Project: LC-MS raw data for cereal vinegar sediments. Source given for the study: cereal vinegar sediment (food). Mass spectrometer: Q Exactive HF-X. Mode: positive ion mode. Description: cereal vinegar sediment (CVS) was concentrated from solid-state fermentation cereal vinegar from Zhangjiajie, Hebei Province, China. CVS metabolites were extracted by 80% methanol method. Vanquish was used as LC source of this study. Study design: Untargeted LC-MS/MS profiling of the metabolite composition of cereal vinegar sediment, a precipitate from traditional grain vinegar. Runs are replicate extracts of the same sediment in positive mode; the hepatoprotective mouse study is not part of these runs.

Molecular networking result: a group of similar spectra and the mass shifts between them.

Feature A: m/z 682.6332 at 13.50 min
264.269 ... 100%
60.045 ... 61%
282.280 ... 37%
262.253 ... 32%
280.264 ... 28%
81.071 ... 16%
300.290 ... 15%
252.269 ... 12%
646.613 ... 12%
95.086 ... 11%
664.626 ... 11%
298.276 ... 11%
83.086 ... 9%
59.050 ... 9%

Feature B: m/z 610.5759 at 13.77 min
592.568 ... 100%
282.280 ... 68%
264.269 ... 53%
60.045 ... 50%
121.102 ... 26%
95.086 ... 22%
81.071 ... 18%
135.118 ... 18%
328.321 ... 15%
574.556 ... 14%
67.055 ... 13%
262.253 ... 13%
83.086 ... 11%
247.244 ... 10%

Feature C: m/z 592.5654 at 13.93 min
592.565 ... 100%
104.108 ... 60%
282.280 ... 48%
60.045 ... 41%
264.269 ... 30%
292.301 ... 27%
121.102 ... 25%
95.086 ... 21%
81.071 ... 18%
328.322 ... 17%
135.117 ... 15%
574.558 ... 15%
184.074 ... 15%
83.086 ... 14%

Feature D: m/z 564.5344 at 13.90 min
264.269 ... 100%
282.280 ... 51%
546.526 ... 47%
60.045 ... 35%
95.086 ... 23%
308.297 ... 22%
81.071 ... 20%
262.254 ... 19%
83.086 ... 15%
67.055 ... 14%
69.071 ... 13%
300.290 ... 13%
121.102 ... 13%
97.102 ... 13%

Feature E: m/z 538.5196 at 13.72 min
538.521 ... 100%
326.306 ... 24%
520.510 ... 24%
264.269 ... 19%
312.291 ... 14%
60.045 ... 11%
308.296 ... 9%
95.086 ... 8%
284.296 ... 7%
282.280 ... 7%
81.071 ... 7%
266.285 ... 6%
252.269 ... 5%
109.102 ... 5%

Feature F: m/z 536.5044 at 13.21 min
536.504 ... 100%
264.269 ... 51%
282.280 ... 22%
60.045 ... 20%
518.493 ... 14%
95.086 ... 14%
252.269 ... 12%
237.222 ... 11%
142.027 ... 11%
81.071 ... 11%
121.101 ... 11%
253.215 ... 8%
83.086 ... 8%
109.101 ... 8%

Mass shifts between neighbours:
C to B: +18.010, +H2O
D to B: +46.041, +C2H6O
F to D: +28.030, +C2H4
E to D: +26.015, +C2H2
D to A: +118.099, +C6H14O2

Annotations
C: ceramide; Cer 38:2;O2; C38H73NO3; [M+H]+.
B: Lipid Cer 38:1;O3 (C38H75NO4, [M+H]+); chains and positions are not fixed.
D: Fragments are those of a ceramide. Mass fits Cer 18:1;O2/18:1, C36H69NO3, as [M+H]+.
F: Lipid: Cer 18:1;O2/16:1 (C34H65NO3, [M+H]+).
E: ceramide; Cer 18:1;O2/16:0; C34H67NO3; [M+H]+.
A: Ion C42H84NO5+, likely [M+H]+ of C42H83NO5; structure open. Likely class: Sphingolipids.
